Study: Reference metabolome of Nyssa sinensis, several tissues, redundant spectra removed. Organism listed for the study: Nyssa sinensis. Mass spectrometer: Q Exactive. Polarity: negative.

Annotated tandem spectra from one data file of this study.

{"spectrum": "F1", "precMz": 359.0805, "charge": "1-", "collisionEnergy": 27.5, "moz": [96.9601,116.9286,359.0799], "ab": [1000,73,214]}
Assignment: Likely formula C15H20O8S ([M-H]-, ion C15H19O8S-). Confidence 0.90.
Peak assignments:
  359.0799 = C15H19O8S- (precursor)
  96.9601 = HO4S-

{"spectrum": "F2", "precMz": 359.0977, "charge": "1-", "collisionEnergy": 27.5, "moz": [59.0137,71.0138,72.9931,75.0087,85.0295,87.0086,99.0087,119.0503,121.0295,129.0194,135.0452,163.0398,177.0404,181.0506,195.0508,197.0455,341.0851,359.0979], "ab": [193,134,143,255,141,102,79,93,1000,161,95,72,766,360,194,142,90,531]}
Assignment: Ion formula C15H19O10-; adduct and structure open. Confidence 0.98.
Peak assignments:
  359.0979 = C15H19O10- (precursor)
  197.0455 = C9H9O5- loss of C6H10O5
  195.0508 = C6H11O7- loss of C9H8O3
  181.0506 = C9H9O4- loss of C6H10O6
  177.0404 = C6H9O6- loss of C9H10O4
  163.0398 = C9H7O3- loss of C6H12O7
  135.0452 = C8H7O2-
  129.0194 = C5H5O4-
  121.0295 = C7H5O2-
  119.0503 = C8H7O-
  99.0087 = C4H3O3-
  87.0086 = C3H3O3-
  85.0295 = C4H5O2-
  75.0087 = C2H3O3-
  72.9931 = C2HO3-
  71.0138 = C3H3O2-
  59.0137 = C2H3O2-

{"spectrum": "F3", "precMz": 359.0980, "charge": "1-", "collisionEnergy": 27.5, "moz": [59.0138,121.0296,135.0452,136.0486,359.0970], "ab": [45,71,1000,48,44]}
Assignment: Likely formula C15H20O10 ([M-H]-, ion C15H19O10-). Likely class: Organooxygen compounds. Confidence 0.98.
Peak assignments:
  359.0970 = C15H19O10- (precursor)
  135.0452 = C8H7O2-
  121.0296 = C7H5O2-
  59.0138 = C2H3O2-

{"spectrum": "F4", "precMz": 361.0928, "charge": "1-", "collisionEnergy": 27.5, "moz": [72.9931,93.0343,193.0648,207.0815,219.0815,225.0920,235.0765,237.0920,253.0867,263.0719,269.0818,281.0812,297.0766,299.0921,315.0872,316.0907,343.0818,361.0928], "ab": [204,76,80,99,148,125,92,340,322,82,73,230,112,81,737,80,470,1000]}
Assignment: Ion formula C18H17O8-; adduct and structure open. Confidence 1.00.
Peak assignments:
  361.0928 = C18H17O8- (precursor)
  343.0818 = C18H15O7- loss of H2O
  315.0872 = C17H15O6- loss of CH2O2
  299.0921 = C17H15O5- loss of CH2O3
  297.0766 = C17H13O5- loss of CH2O2 + H2O
  269.0818 = C16H13O4- loss of C2H4O4
  263.0719 = C17H11O3- loss of CH6O5
  253.0867 = C16H13O3- loss of C2H4O5
  237.0920 = C16H13O2- loss of C2H4O6
  235.0765 = C16H11O2- loss of C2H6O6
  225.0920 = C15H13O2- loss of C3H4O6
  219.0815 = C16H11O- loss of C2H6O7
  207.0815 = C15H11O- loss of C3H6O7
  93.0343 = C6H5O-
  72.9931 = C2HO3-

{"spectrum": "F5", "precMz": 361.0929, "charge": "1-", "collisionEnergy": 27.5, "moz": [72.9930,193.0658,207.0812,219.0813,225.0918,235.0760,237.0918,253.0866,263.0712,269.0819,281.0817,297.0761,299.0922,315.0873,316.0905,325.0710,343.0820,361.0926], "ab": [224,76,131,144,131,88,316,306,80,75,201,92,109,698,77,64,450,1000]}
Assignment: Ion formula C18H17O8-; adduct and structure open. Confidence 1.00.
Peak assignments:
  361.0926 = C18H17O8- (precursor)
  343.0820 = C18H15O7- loss of H2O
  315.0873 = C17H15O6- loss of CH2O2
  299.0922 = C17H15O5- loss of CH2O3
  281.0817 = C17H13O4- loss of CH4O4
  269.0819 = C16H13O4- loss of C2H4O4
  263.0712 = C17H11O3- loss of CH6O5
  253.0866 = C16H13O3- loss of C2H4O5
  237.0918 = C16H13O2- loss of C2H4O6
  235.0760 = C16H11O2- loss of C2H6O6
  225.0918 = C15H13O2- loss of C3H4O6
  219.0813 = C16H11O- loss of C2H6O7
  207.0812 = C15H11O- loss of C3H6O7
  193.0658 = C14H9O- loss of C4H8O7
  72.9930 = C2HO3-

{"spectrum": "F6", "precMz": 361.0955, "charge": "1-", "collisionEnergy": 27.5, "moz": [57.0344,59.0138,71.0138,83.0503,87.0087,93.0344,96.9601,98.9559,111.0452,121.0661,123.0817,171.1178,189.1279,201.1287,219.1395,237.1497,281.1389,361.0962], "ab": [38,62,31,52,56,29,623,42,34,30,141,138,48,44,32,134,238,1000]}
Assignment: Likely formula C15H22O8S ([M-H]-, ion C15H21O8S-). Confidence 0.98.
Peak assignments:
  361.0962 = C15H21O8S- (precursor)
  237.1497 = C14H21O3- loss of CO5S
  219.1395 = C14H19O2- loss of CH2O6S
  201.1287 = C14H17O- loss of CH4O7S
  189.1279 = C13H17O- loss of C2H4O7S
  171.1178 = C13H15- loss of C2H6O8S
  123.0817 = C8H11O-
  121.0661 = C8H9O-
  111.0452 = C6H7O2-
  96.9601 = HO4S-
  93.0344 = C6H5O-
  87.0087 = C3H3O3-
  83.0503 = C5H7O-
  71.0138 = C3H3O2-
  59.0138 = C2H3O2-
  57.0344 = C3H5O-

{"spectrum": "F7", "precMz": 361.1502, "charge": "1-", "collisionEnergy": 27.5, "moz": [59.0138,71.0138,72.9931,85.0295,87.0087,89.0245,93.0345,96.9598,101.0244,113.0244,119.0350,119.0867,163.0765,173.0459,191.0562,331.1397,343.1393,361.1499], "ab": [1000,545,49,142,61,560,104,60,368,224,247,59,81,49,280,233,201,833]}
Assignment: Likely formula C16H26O9 ([M-H]-, ion C16H25O9-). Confidence 0.97.
Peak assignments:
  361.1499 = C16H25O9- (precursor)
  343.1393 = C16H23O8- loss of H2O
  331.1397 = C15H23O8- loss of CH2O
  191.0562 = C7H11O6- loss of C9H14O3
  173.0459 = C7H9O5- loss of C9H16O4
  163.0765 = C10H11O2- loss of C6H14O7
  119.0867 = C9H11-
  119.0350 = C4H7O4-
  113.0244 = C5H5O3-
  101.0244 = C4H5O3-
  93.0345 = C6H5O-
  89.0245 = C3H5O3-
  87.0087 = C3H3O3-
  85.0295 = C4H5O2-
  72.9931 = C2HO3-
  71.0138 = C3H3O2-
  59.0138 = C2H3O2-

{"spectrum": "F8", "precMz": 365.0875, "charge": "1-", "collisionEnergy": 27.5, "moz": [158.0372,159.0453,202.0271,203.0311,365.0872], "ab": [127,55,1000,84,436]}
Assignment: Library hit: 1-hydroxy-4-[(2S,3R,4S,5S,6R)-3,4,5-trihydroxy-6-(hydroxymethyl)oxan-2-yl]oxynaphthalene-2-carboxylic acid; C17H18O9; [M-H]-; O=C(O)c1cc(OC2OC(CO)C(O)C(O)C2O)c2ccccc2c1O. Isomers are not excluded.
Peak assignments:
  365.0872 = C17H17O9- (precursor)
  202.0271 = C11H6O4-•
  159.0453 = C10H7O2-
  158.0372 = C10H6O2-•

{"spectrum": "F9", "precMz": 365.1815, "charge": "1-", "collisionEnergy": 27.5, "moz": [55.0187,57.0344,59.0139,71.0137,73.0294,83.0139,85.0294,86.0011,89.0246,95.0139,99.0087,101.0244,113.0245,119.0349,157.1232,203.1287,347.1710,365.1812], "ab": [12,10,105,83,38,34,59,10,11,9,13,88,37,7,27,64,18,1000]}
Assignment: Ion formula C16H29O9-; adduct and structure open. Confidence 1.00.
Peak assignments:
  365.1812 = C16H29O9- (precursor)
  347.1710 = C16H27O8- loss of H2O
  203.1287 = C10H19O4- loss of C6H10O5
  157.1232 = C9H17O2-
  119.0349 = C4H7O4-
  113.0245 = C5H5O3-
  101.0244 = C4H5O3-
  99.0087 = C4H3O3-
  95.0139 = C5H3O2-
  89.0246 = C3H5O3-
  85.0294 = C4H5O2-
  83.0139 = C4H3O2-
  73.0294 = C3H5O2-
  71.0137 = C3H3O2-
  59.0139 = C2H3O2-
  57.0344 = C3H5O-
  55.0187 = C3H3O-

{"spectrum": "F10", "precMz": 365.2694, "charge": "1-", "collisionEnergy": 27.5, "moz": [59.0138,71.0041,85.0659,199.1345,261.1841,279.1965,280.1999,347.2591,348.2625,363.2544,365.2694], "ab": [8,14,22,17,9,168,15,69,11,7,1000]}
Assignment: Ion formula C22H37O4-; adduct and structure open. Confidence 1.00.
Peak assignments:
  365.2694 = C22H37O4- (precursor)
  347.2591 = C22H35O3- loss of H2O
  279.1965 = C17H27O3- loss of C5H10O
  199.1345 = C11H19O3- loss of C11H18O
  85.0659 = C5H9O-
  59.0138 = C2H3O2-

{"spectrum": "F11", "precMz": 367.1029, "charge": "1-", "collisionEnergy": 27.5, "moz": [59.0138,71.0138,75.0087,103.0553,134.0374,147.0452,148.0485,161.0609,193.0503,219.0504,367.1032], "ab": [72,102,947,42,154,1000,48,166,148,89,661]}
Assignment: Likely formula C17H20O9 ([M-H]-, ion C17H19O9-). Confidence 0.99.
Peak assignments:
  367.1032 = C17H19O9- (precursor)
  193.0503 = C10H9O4- loss of C7H10O5
  161.0609 = C10H9O2-
  147.0452 = C9H7O2-
  134.0374 = C8H6O2-•
  103.0553 = C8H7-
  75.0087 = C2H3O3-
  71.0138 = C3H3O2-
  59.0138 = C2H3O2-

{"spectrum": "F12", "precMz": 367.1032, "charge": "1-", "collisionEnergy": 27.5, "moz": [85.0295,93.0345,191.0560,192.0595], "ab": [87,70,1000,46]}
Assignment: Level 2: 3-O-Feruloylquinic acid | C17H20O9 | [M-H]- | C(=O)(C=Cc1ccc(O)c(OC)c1)OC1CC(O)(C(=O)O)CC(O)C1O.
Peak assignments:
  191.0560 = C7H11O6- quinate
  93.0345 = C6H5O-
  85.0295 = C4H5O2-

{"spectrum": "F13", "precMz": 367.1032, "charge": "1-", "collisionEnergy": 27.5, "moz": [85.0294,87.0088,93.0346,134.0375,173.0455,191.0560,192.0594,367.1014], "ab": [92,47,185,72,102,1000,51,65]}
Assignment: Neutral formula C17H20O9 ([M-H]-); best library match 3-O-Feruloylquinic acid, SMILES COc1cc(C=CC(=O)OC2CC(O)(C(=O)O)CC(O)C2O)ccc1O.
Peak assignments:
  367.1014 = C17H19O9- (precursor)
  191.0560 = C7H11O6- quinate
  173.0455 = C7H9O5- (*C1CC(O)(C(=O)O)CC(O)C1O)
  93.0346 = C6H5O-
  87.0088 = C3H3O3-
  85.0294 = C4H5O2-

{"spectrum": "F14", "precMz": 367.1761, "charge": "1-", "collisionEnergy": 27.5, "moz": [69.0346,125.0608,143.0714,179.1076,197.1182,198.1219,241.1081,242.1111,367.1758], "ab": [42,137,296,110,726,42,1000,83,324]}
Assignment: Likely formula C19H28O7 ([M-H]-, ion C19H27O7-). Confidence 0.99.
Peak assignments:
  367.1758 = C19H27O7- (precursor)
  241.1081 = C12H17O5- loss of C7H10O2
  197.1182 = C11H17O3- loss of C8H10O4
  179.1076 = C11H15O2- loss of C8H12O5
  143.0714 = C7H11O3-
  125.0608 = C7H9O2-
  69.0346 = C4H5O-

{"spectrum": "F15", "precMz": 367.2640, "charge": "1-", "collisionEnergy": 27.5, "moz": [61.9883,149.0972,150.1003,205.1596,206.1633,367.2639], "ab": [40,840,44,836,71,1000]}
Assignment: Likely formula C25H36O2 ([M-H]-, ion C25H35O2-). Likely class: Benzene and substituted derivatives. Confidence 1.00.
Peak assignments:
  367.2639 = C25H35O2- (precursor)
  205.1596 = C14H21O- loss of C11H14O
  149.0972 = C10H13O-
Chance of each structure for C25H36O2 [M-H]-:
  CC(C)(C)CC(C)(C)c1ccc(O)c(Cc2cc(C(C)(C)C)ccc2O)c1 (in silico) 18%
  CC(C)(C)c1cc(Cc2cccc(C(C)(C)C)c2O)c(O)c(C(C)(C)C)c1 4%
  CC(C)(C)c1ccc(O)c(Cc2cc(C(C)(C)C)cc(C(C)(C)C)c2O)c1 (in silico) 3%
  not listed 75%

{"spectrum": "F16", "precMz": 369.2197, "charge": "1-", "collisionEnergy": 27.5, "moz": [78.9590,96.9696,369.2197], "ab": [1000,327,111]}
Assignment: Likely formula C20H35O4P ([M-H]-, ion C20H34O4P-). Likely class: Prenol lipids. Confidence 0.98.
Peak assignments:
  369.2197 = C20H34O4P- (precursor)
  96.9696 = H2O4P-
  78.9590 = O3P-
Chance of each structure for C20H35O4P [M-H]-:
  CC(C)=CCCC(C)=CCCC(C)=CCCC(C)=CCOP(=O)(O)O 25%
  C=C1CCC2C(C)(C)CCCC2(C)C1CCC(C)=CCOP(=O)(O)O (in silico) 3%
  not listed 72%

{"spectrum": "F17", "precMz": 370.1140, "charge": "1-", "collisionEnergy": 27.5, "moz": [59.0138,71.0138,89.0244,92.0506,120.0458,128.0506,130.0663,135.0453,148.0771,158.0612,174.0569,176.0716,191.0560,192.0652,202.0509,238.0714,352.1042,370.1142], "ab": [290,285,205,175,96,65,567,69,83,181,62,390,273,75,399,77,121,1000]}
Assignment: Likely formula C16H21NO9 ([M-H]-, ion C16H20NO9-). Confidence 0.98.
Peak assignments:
  370.1142 = C16H20NO9- (precursor)
  352.1042 = C16H18NO8- loss of H2O
  202.0509 = C11H8NO3- loss of C5H12O6
  191.0560 = C7H11O6- loss of C9H9NO3
  176.0716 = C10H10NO2- loss of C6H10O7
  174.0569 = C10H8NO2- loss of C6H12O7
  158.0612 = C10H8NO-
  148.0771 = C9H10NO-
  135.0453 = C8H7O2-
  130.0663 = C9H8N-
  128.0506 = C9H6N-
  120.0458 = C7H6NO-
  92.0506 = C6H6N-
  89.0244 = C3H5O3-
  71.0138 = C3H3O2-
  59.0138 = C2H3O2-

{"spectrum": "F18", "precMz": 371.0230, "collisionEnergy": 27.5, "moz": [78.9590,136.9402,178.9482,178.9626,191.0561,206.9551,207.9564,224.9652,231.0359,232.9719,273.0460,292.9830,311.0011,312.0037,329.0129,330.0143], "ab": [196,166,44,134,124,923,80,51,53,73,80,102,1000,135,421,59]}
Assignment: Unassigned.

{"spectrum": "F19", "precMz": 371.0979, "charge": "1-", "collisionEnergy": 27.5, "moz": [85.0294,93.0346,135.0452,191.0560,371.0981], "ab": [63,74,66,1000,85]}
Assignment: Likely formula C16H20O10 ([M-H]-, ion C16H19O10-). Confidence 0.91.
Peak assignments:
  371.0981 = C16H19O10- (precursor)
  191.0560 = C7H11O6- loss of C9H8O4
  135.0452 = C8H7O2-
  93.0346 = C6H5O-
  85.0294 = C4H5O2-
Chance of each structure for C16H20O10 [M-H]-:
  O=C(CC(O)c1ccc(O)c(O)c1)OC1CC(O)(C(=O)O)CC(O)C1O 25%
  O=C(O)C(Cc1ccc(O)c(O)c1)OC1CC(O)(C(=O)O)CC(O)C1O 3%
  not listed 72%

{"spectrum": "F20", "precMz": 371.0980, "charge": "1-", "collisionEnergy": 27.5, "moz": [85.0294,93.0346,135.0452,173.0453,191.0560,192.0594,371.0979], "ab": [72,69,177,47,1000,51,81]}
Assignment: Likely formula C16H20O10 ([M-H]-, ion C16H19O10-). Likely class: Organooxygen compounds. Confidence 0.91.
Peak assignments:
  371.0979 = C16H19O10- (precursor)
  191.0560 = C7H11O6- loss of C9H8O4
  173.0453 = C7H9O5- loss of C9H10O5
  135.0452 = C8H7O2-
  93.0346 = C6H5O-
  85.0294 = C4H5O2-
Chance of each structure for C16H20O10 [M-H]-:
  O=C(CC(O)c1ccc(O)c(O)c1)OC1CC(O)(C(=O)O)CC(O)C1O 25%
  O=C(O)C(Cc1ccc(O)c(O)c1)OC1CC(O)(C(=O)O)CC(O)C1O 3%
  not listed 72%

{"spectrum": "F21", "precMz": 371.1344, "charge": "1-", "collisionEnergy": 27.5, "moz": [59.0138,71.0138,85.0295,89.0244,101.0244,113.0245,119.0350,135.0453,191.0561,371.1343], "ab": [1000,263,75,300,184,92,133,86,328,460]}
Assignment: Likely formula C17H24O9 ([M-H]-, ion C17H23O9-). Confidence 0.97.
Peak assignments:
  371.1343 = C17H23O9- (precursor)
  191.0561 = C7H11O6- loss of C10H12O3
  135.0453 = C8H7O2-
  119.0350 = C4H7O4-
  113.0245 = C5H5O3-
  101.0244 = C4H5O3-
  89.0244 = C3H5O3-
  85.0295 = C4H5O2-
  71.0138 = C3H3O2-
  59.0138 = C2H3O2-

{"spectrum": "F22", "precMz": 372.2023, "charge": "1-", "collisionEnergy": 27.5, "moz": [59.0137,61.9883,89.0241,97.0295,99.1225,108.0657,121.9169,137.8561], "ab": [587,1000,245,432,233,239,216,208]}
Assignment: Ion formula C18H30NO7-; adduct and structure open. Confidence 0.99.
Peak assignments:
  97.0295 = C5H5O2-
  89.0241 = C3H5O3-
  59.0137 = C2H3O2-

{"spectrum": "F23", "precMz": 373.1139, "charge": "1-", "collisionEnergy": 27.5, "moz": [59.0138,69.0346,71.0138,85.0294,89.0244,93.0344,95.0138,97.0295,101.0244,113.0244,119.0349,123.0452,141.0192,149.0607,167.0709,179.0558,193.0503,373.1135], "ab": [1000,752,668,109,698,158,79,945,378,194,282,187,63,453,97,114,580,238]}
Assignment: Likely formula C16H22O10 ([M-H]-, ion C16H21O10-). Likely class: Organooxygen compounds. Confidence 1.00.
Peak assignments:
  373.1135 = C16H21O10- (precursor)
  193.0503 = C10H9O4- loss of C6H12O6
  179.0558 = C6H11O6- loss of C10H10O4
  167.0709 = C9H11O3-
  149.0607 = C9H9O2-
  141.0192 = C6H5O4-
  123.0452 = C7H7O2-
  119.0349 = C4H7O4-
  113.0244 = C5H5O3-
  101.0244 = C4H5O3-
  97.0295 = C5H5O2-
  95.0138 = C5H3O2-
  93.0344 = C6H5O-
  89.0244 = C3H5O3-
  85.0294 = C4H5O2-
  71.0138 = C3H3O2-
  69.0346 = C4H5O-
  59.0138 = C2H3O2-
Chance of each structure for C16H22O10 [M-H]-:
  Secologanic acid, C=CC1C(OC2OC(CO)C(O)C(O)C2O)OC=C2C(=O)OC(O)CC21 8%
  Secologanate, C=CC1C(OC2OC(CO)C(O)C(O)C2O)OC=C(C(=O)O)C1CC=O 4%
  not listed 88%

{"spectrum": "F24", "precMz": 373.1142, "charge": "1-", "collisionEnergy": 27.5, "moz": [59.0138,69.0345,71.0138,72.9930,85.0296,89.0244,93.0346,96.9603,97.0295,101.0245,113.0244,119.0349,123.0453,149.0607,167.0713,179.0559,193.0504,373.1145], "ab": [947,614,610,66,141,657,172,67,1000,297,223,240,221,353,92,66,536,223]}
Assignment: Likely formula C16H22O10 ([M-H]-, ion C16H21O10-). Likely class: Organooxygen compounds. Confidence 1.00.
Peak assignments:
  373.1145 = C16H21O10- (precursor)
  193.0504 = C10H9O4- loss of C6H12O6
  179.0559 = C6H11O6- loss of C10H10O4
  167.0713 = C9H11O3-
  149.0607 = C9H9O2-
  123.0453 = C7H7O2-
  119.0349 = C4H7O4-
  113.0244 = C5H5O3-
  101.0245 = C4H5O3-
  97.0295 = C5H5O2-
  93.0346 = C6H5O-
  89.0244 = C3H5O3-
  85.0296 = C4H5O2-
  72.9930 = C2HO3-
  71.0138 = C3H3O2-
  69.0345 = C4H5O-
  59.0138 = C2H3O2-
Chance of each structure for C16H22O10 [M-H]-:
  Secologanic acid, C=CC1C(OC2OC(CO)C(O)C(O)C2O)OC=C2C(=O)OC(O)CC21 8%
  Secologanate, C=CC1C(OC2OC(CO)C(O)C(O)C2O)OC=C(C(=O)O)C1CC=O 4%
  not listed 88%

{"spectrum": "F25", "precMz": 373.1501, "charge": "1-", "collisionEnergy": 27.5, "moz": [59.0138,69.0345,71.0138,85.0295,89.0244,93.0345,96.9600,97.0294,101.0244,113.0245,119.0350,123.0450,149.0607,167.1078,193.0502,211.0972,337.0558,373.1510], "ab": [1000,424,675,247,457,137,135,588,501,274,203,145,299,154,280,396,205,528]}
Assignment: Likely formula C17H26O9 ([M-H]-, ion C17H25O9-). Confidence 0.84.
Peak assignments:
  373.1510 = C17H25O9- (precursor)
  211.0972 = C11H15O4- loss of C6H10O5
  193.0502 = C10H9O4- loss of C7H16O5
  167.1078 = C10H15O2-
  149.0607 = C9H9O2-
  123.0450 = C7H7O2-
  119.0350 = C4H7O4-
  113.0245 = C5H5O3-
  101.0244 = C4H5O3-
  97.0294 = C5H5O2-
  93.0345 = C6H5O-
  89.0244 = C3H5O3-
  85.0295 = C4H5O2-
  71.0138 = C3H3O2-
  69.0345 = C4H5O-
  59.0138 = C2H3O2-

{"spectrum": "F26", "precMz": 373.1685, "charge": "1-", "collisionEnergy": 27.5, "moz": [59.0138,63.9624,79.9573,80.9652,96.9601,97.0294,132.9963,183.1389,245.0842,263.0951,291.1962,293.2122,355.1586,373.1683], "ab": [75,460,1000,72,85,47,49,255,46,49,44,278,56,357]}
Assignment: Likely formula C18H30O6S ([M-H]-, ion C18H29O6S-). Confidence 0.97.
Peak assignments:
  373.1683 = C18H29O6S- (precursor)
  355.1586 = C18H27O5S- loss of H2O
  293.2122 = C18H29O3- loss of SO3
  291.1962 = C18H27O3- loss of H2O3S
  183.1389 = C11H19O2- loss of C7H10O4S
  132.9963 = C4H5O3S-
  97.0294 = C5H5O2-
  96.9601 = HO4S-
  80.9652 = HO3S-
  59.0138 = C2H3O2-

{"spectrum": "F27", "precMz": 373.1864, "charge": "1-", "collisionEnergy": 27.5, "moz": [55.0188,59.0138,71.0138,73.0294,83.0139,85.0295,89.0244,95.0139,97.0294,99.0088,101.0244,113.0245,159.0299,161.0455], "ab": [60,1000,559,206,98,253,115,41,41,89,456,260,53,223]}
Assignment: Likely formula C18H30O8 ([M-H]-, ion C18H29O8-). Confidence 0.93.
Peak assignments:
  161.0455 = C6H9O5-
  159.0299 = C6H7O5-
  113.0245 = C5H5O3-
  101.0244 = C4H5O3-
  99.0088 = C4H3O3-
  97.0294 = C5H5O2-
  95.0139 = C5H3O2-
  89.0244 = C3H5O3-
  85.0295 = C4H5O2-
  83.0139 = C4H3O2-
  73.0294 = C3H5O2-
  71.0138 = C3H3O2-
  59.0138 = C2H3O2-
  55.0188 = C3H3O-

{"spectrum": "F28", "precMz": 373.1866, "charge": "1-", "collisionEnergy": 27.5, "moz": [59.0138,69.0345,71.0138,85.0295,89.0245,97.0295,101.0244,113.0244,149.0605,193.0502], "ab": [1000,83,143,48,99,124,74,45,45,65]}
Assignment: Likely formula C18H30O8 ([M-H]-, ion C18H29O8-). Confidence 0.94.
Peak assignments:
  193.0502 = C10H9O4- loss of C8H20O4
  149.0605 = C9H9O2-
  113.0244 = C5H5O3-
  101.0244 = C4H5O3-
  97.0295 = C5H5O2-
  89.0245 = C3H5O3-
  85.0295 = C4H5O2-
  71.0138 = C3H3O2-
  69.0345 = C4H5O-
  59.0138 = C2H3O2-

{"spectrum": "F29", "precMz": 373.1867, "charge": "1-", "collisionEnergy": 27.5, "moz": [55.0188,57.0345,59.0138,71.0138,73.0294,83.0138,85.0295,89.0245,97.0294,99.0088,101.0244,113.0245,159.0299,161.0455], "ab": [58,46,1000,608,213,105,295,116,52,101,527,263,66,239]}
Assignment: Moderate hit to 2-[2-[(Z)-pent-2-enyl]-3-[3,4,5-trihydroxy-6-(hydroxymethyl)oxan-2-yl]oxycyclopentyl]acetic acid, CCC=CCC1C(CC(=O)O)CCC1OC1OC(CO)C(O)C(O)C1O; C18H30O8 as [M-H]-. The formula is firmer than the structure.
Peak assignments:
  113.0245 = C5H5O3-
  101.0244 = C4H5O3-
  89.0245 = C3H5O3-
  85.0295 = C4H5O2-
  83.0138 = C4H3O2-
  73.0294 = C3H5O2-
  71.0138 = C3H3O2-
  59.0138 = C2H3O2-
  55.0188 = C3H3O-
